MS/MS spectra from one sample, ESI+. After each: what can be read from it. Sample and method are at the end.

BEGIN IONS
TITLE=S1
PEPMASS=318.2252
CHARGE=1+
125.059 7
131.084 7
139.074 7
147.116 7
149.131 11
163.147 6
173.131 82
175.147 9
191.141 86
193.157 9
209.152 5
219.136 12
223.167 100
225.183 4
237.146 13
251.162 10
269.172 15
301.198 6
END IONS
Composition C16H32NO5+; not identified further. Eluted at 518 s.
Peak assignments: 125.059 C7H9O2+; 131.084 C10H11+; 139.074 C8H11O2+; 147.116 C11H15+; 149.131 C11H17+; 163.147 C12H19+; 173.131 C13H17+; 175.147 C13H19+; 191.141 C13H19O+; 193.157 C13H21O+; 209.152 C13H21O2+; 219.136 C14H19O2+ (C2H13NO3 lost); 223.167 C14H23O2+ (C2H9NO3 lost); 225.183 C14H25O2+ (C2H7NO3 lost); 237.146 C14H21O3+ (C2H11NO2 lost); 251.162 C15H23O3+ (CH9NO2 lost); 269.172 C15H25O4+ (CH7NO lost); 301.198 C16H29O5+ (NH3 lost)

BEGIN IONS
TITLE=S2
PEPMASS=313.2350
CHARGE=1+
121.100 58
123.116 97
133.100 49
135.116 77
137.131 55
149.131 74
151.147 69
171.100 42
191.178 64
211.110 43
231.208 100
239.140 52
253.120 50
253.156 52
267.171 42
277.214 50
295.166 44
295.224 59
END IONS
Composition C18H33O4+; not identified further. Eluted at 519 s.
Peak assignments: 121.100 C9H13+; 123.116 C9H15+; 133.100 C10H13+; 135.116 C10H15+; 137.131 C10H17+; 149.131 C11H17+; 151.147 C11H19+; 171.100 C9H15O3+; 191.178 C14H23+; 231.208 C17H27+ (CH6O4 lost); 277.214 C18H29O2+ (2 H2O lost); 295.224 C18H31O3+ (H2O lost)

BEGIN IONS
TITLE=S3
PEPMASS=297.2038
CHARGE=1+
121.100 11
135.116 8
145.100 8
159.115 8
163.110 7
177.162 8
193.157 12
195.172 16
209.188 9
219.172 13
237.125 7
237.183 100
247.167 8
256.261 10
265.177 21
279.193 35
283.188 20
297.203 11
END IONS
Composition C17H29O4+; not identified further. Eluted at 526 s.
Peak assignments: 121.100 C9H13+; 135.116 C10H15+; 145.100 C11H13+; 159.115 C12H15+; 163.110 C11H15O+; 177.162 C13H21+; 193.157 C13H21O+; 195.172 C13H23O+; 209.188 C14H25O+ (C3H4O3 lost); 219.172 C15H23O+ (C2H6O3 lost); 237.183 C15H25O2+ (C2H4O2 lost); 247.167 C16H23O2+ (CH6O2 lost); 265.177 C16H25O3+ (CH4O lost); 279.193 C17H27O3+ (H2O lost); 283.188 C16H27O4+ (CH2 lost); 297.203 precursor

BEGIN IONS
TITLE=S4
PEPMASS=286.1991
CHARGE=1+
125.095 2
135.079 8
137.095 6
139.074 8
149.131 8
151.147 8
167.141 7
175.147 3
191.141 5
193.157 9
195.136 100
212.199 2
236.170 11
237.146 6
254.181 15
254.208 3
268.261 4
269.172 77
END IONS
Composition C15H28NO4+; not identified further. Eluted at 529 s.
Peak assignments: 135.079 C9H11O+; 137.095 C9H13O+; 139.074 C8H11O2+; 149.131 C11H17+; 151.147 C11H19+; 167.141 C11H19O+; 191.141 C13H19O+ (C2H9NO3 lost); 193.157 C13H21O+ (C2H7NO3 lost); 195.136 C12H19O2+ (C3H9NO2 lost); 237.146 C14H21O3+ (CH7NO lost); 269.172 C15H25O4+ (NH3 lost)

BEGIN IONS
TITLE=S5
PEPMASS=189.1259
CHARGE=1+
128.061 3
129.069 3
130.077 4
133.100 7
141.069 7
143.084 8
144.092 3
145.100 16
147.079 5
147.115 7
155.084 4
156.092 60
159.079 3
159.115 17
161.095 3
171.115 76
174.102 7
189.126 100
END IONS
Composition C13H17O+; not identified further. Eluted at 529 s.
Peak assignments: 129.069 C10H9+ (C3H8O lost); 133.100 C10H13+ (C3H4O lost); 141.069 C11H9+ (C2H8O lost); 143.084 C11H11+ (C2H6O lost); 145.100 C11H13+ (C2H4O lost); 147.079 C10H11O+ (C3H6 lost); 147.115 C11H15+ (C2H2O lost); 155.084 C12H11+ (CH6O lost); 156.092 C12H12+•; 159.079 C11H11O+ (C2H6 lost); 159.115 C12H15+ (CH2O lost); 161.095 C11H13O+ (C2H4 lost); 171.115 C13H15+ (H2O lost); 189.126 precursor

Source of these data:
Listed for the study as a whole: Synechococcus, environmental samples
Instrument: Orbitrap Fusion
Preparation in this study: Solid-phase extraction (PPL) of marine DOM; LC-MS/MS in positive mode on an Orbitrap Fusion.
Run details: method: positive mode MS2, Orbitrap Fusion; material: algal extract diluted in marine DOM
Project: DOM Interlab-LCMS 2021 - lab20
Keywords: DOM, Inter-Lab study
